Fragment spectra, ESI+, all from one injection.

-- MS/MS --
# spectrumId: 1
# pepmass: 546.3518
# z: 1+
104.107 (100) "C5H14NO+" | 146.983 (46) "C4H4O4P+" | 157.083 (18) "C6H14NaO3+" | 187.077 (18) "C12H11O2+"
286.282 (21) | 339.292 (17) | 341.300 (48) "C21H41O3+" | 389.259 (18)
473.285 (18) | 485.293 (26) "C24H47NaO6P+ loss of C2H7NO" | 487.278 (65) "C23H45NaO7P+ loss of C3H9N" | 488.283 (28)
504.312 (21) | 546.352 (21) "precursor"
Assignment: C26H54NNaO7P+; most likely C26H54NO7P as [M+Na]+. No structure assigned. Likely class: Glycerophospholipids. Confidence 1.00. RT 6.7 min.

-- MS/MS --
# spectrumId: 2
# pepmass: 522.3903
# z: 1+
104.107 (100) "C5H14NO+" | 118.126 (10) | 124.997 (26) | 168.077 (35) "C5H15NO3P+"
184.071 (77) "C5H15NO4P+" | 185.077 (12) | 258.109 (11) | 353.300 (17) "C22H41O3+"
389.663 (12) | 460.287 (11) | 487.324 (11) | 501.301 (14)
510.392 (12) | 522.391 (37) "precursor"
Assignment: Composition C27H57NO6P+; not identified further. Confidence 0.97. RT 7.0 min.

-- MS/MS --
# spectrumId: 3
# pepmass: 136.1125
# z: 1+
69.997 (5) | 106.071 (12) | 120.081 (50) "C8H10N+ loss of CH4" | 121.089 (100)
122.091 (12) | 128.924 (5) | 134.097 (12) | 136.111 (23) "precursor"
Assignment: Composition C9H14N+; not identified further. Likely class: Pyridines and derivatives. Confidence 1.00. RT 8.5 min.

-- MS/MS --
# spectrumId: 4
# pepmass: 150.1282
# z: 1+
50.070 (7) | 91.056 (5) | 92.052 (4) | 107.071 (5)
108.075 (7) | 118.061 (4) | 119.069 (5) | 120.081 (26) "C8H10N+ loss of C2H6"
132.081 (4) | 134.068 (5) | 134.096 (55) "C9H12N+ loss of CH4" | 135.105 (100)
136.107 (14) | 150.130 (30)
Assignment: Composition C10H16N+; not identified further. Likely class: Pyridines and derivatives. Confidence 1.00. RT 5.0 min.

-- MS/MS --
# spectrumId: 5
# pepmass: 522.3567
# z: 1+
104.109 (25) | 105.110 (13) | 124.998 (11) "C2H6O4P+" | 184.072 (100) "C5H15NO4P+"
185.072 (13) | 195.002 (14) | 264.055 (10) | 327.293 (10)
339.301 (12) "C25H39+" | 379.089 (9) | 445.272 (12) "C23H42O6P+ loss of C3H11NO" | 457.266 (9)
459.288 (10) "C24H44O6P+ loss of C2H9NO" | 504.340 (15) "C26H51NO6P+ loss of H2O"
Assignment: Composition C26H53NO7P+; not identified further. Likely class: Glycerophospholipids. Confidence 0.94. RT 6.4 min.

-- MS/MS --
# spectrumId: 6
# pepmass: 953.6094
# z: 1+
163.034 (8) | 204.083 (9) "C6H15NNaO5+" | 274.103 (7) "C13H17NNaO4+" | 345.165 (9)
413.271 (7) | 466.327 (8) | 488.212 (11) | 488.297 (100)
488.832 (8) | 489.301 (27) | 490.279 (7) | 535.296 (8)
546.864 (8) | 953.602 (14) "precursor"
Assignment: Composition C52H86N2NaO12+; not identified further. Confidence 1.00. RT 4.7 min.

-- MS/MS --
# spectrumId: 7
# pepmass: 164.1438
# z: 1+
106.067 (13) | 117.064 (15) | 118.063 (16) | 119.072 (23)
120.061 (15) | 120.082 (26) "C8H10N+ loss of C3H8" | 121.087 (31) | 134.068 (16)
134.096 (73) "C9H12N+ loss of C2H6" | 135.102 (100) | 136.108 (25) | 148.113 (31) "C10H14N+ loss of CH4"
149.118 (35) | 162.108 (12)
Assignment: C11H18N+; most likely C11H17N as [M+H]+. No structure assigned. Confidence 0.93. RT 11.5 min.

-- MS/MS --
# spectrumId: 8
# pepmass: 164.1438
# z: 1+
93.055 (11) | 107.070 (9) | 120.082 (30) "C8H10N+ loss of C3H8" | 121.071 (11)
121.089 (20) | 122.098 (10) "C8H12N+ loss of C3H6" | 134.097 (62) "C9H12N+ loss of C2H6" | 135.104 (100)
136.108 (12) | 146.098 (13) | 148.115 (10) | 149.120 (25)
150.122 (9) | 164.145 (18)
Assignment: C11H18N+; most likely C11H17N as [M+H]+. No structure assigned. Likely class: Pyridines and derivatives. Confidence 0.97. RT 10.7 min.

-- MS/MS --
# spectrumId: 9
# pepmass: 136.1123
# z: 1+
93.070 (10) "C7H9+ loss of C2H5N" | 95.086 (11) "C7H11+ loss of C2H3N" | 103.054 (11) | 106.065 (29) "C7H8N+ loss of C2H6"
107.071 (13) | 108.079 (9) "C7H10N+ loss of C2H4" | 112.094 (10) | 118.074 (12)
119.072 (10) | 120.080 (88) "C8H10N+ loss of CH4" | 121.089 (100) | 122.088 (14)
134.095 (39) | 136.112 (30) "precursor"
Assignment: Composition C9H14N+; not identified further. Likely class: Pyridines and derivatives. Confidence 1.00. RT 9.6 min.

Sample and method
Organism listed for the study: Scleractinia
Mass spectrometer: maXis
Study design: Scrapings from autonomous reef monitoring structures (ARMS) deployed around Papua New Guinea along a known pH gradient were profiled by LC-MS. The study aims to relate the metabolomes of the reef communities to the pH gradient.
Preparation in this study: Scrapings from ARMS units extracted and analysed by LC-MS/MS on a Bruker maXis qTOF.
This injection: method: maXis qTOF LC-MS; setting: coral reef with pH gradient, Papua New Guinea; material: ARMS unit scrapings
Project: Papua New Guinea pH gradient ARMS
Keywords: marine, coral, ARMS
